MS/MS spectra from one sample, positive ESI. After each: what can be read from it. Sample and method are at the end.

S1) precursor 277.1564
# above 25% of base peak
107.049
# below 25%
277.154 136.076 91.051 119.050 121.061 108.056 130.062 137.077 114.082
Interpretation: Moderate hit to Cyclo(Tyr-Leu), CC(C)CC1NC(=O)C(Cc2ccc(O)cc2)NC1=O; C15H20N2O3 as [M+H]+. The formula is firmer than the structure. RT 7.1 min.
Assigned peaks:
  277.154 C15H21N2O3+ (precursor)
  136.076 C8H10NO+ loss of C7H11NO2
  121.061 C3H9N2O3+ loss of C12H12
  119.050 C8H7O+ loss of C7H14N2O2
  107.049 C7H7O+ loss of C8H14N2O2
  91.051 C2H7N2O2+ loss of C13H14O

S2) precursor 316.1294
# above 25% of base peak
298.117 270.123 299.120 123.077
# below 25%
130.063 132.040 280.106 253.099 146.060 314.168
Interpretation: Ion C16H18N3O4+, likely [M+H]+ of C16H17N3O4; structure open. RT 6.6 min.
Assigned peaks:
  298.117 C16H16N3O3+ loss of H2O
  280.106 C16H14N3O2+ loss of 2 H2O
  270.123 C15H16N3O2+ loss of CH2O2
  146.060 C9H8NO+ loss of C7H10N2O3
  132.040 C3H6N3O3+ loss of C13H12O
  130.063 C9H8N+ loss of C7H10N2O4
  123.077 C3H11N2O3+ loss of C13H7NO
Possible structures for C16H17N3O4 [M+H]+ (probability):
  Asperochramide D, O=C1NC(CC2(O)C(=O)Nc3ccccc32)C(=O)N2CCCC12, p=0.19
  O=C1C2CCCN2C(=O)C2(O)CC3(O)c4ccccc4NC3N12 (in silico), p=0.03
  O=C1C2C(O)C3(O)c4ccccc4NC3N2C(=O)C2CCCN12 (in silico), p=0.03
  none of these, p=0.75

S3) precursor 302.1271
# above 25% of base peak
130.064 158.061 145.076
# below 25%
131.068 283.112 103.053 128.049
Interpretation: Ion formula C19H16N3O+; adduct and structure open. RT 7.5 min.
Assigned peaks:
  158.061 C10H8NO+ loss of C9H8N2
  145.076 C9H9N2+ loss of C10H7NO
  130.064 C9H8N+ loss of C10H8N2O
  128.049 C9H6N+ loss of C10H10N2O
  103.053 C8H7+ loss of C11H9N3O

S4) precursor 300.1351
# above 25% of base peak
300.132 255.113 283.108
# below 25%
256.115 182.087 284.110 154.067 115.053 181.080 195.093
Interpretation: Ion C16H18N3O3+, likely [M+H]+ of C16H17N3O3; structure open. RT 6.2 min.
Assigned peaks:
  300.132 C16H18N3O3+ (precursor)
  283.108 C16H15N2O3+ loss of NH3
  255.113 C15H15N2O2+ loss of CH3NO
  195.093 C13H11N2+ loss of C3H7NO3
  115.053 C9H7+ loss of C7H11N3O3

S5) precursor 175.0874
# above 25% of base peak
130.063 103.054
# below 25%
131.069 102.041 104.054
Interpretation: Ion C10H11N2O+, likely [M+H]+ of C10H10N2O; structure open. RT 7.9 min.
Assigned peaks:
  130.063 C9H8N+ loss of CH3NO
  103.054 C8H7+ loss of C2H4N2O
Possible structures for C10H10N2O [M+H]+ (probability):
  indole-3-acetamide, NC(=O)Cc1c[nH]c2ccccc12, p=0.32
  N-(1H-indol-3-ylmethyl)formamide, O=CNCc1c[nH]c2ccccc12, p=0.07
  none of these, p=0.61

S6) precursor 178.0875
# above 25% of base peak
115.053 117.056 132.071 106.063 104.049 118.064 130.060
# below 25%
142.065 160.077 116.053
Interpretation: Ion C10H12NO2+, likely [M+H]+ of C10H11NO2; structure open. RT 7.1 min.
Assigned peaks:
  142.065 C10H8N+ loss of 2 H2O
  118.064 C8H8N+ loss of C2H4O2
  115.053 C9H7+ loss of CH5NO2
  106.063 C7H8N+ loss of C3H4O2
  104.049 C7H6N+ loss of C3H6O2

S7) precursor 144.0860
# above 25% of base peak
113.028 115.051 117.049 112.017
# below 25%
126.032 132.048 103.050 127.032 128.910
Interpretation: No annotation. RT 4.7 min.

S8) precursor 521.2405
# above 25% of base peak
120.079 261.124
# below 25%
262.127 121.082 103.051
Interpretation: Ion formula C28H33N4O6+; adduct and structure open. Likely class: Carboxylic acids and derivatives. RT 6.7 min.
Assigned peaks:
  120.079 C8H10N+
  103.051 C3H7N2O2+

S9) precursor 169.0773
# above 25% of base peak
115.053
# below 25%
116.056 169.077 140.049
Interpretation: Ion C11H9N2+, likely [M+H]+ of C11H8N2; structure open. Likely class: Indoles and derivatives. RT 6.3 min.
Assigned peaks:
  140.049 C10H6N+ loss of CH3N
  115.053 C9H7+ loss of C2H2N2
Possible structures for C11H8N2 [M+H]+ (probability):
  Norharman, c1ccc2c(c1)[nH]c1cnccc12, p=0.06
  Carboline, c1ccc2c(c1)[nH]c1ncccc12, p=0.05
  none of these, p=0.89

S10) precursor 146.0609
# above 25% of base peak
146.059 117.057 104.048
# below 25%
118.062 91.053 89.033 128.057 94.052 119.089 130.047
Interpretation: Ion formula C9H8NO+; adduct and structure open. RT 5.1 min.
Assigned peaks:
  146.059 C9H8NO+ (precursor)
  104.048 C7H6N+ loss of C2H2O
  91.053 C7H7+ loss of C2HNO

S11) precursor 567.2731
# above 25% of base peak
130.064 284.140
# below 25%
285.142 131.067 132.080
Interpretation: Ion formula C32H35N6O4+; adduct and structure open. Likely class: Carboxylic acids and derivatives. RT 8.6 min.
Assigned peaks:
  132.080 C9H10N+
  130.064 C9H8N+

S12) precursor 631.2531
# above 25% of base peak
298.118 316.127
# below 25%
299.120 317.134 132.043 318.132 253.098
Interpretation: Ion formula C32H35N6O8+; adduct and structure open. RT 6.7 min.
Assigned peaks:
  132.043 C8H6NO+

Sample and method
Organism: Bacteria (unidentified marine isolate)
MS platform: micrOTOF-Q II
Insecticidal activity class: C
Extract: ethyl acetate
Method: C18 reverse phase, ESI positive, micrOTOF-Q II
Material: bacterial culture extract
Medium: A1 liquid medium
Title: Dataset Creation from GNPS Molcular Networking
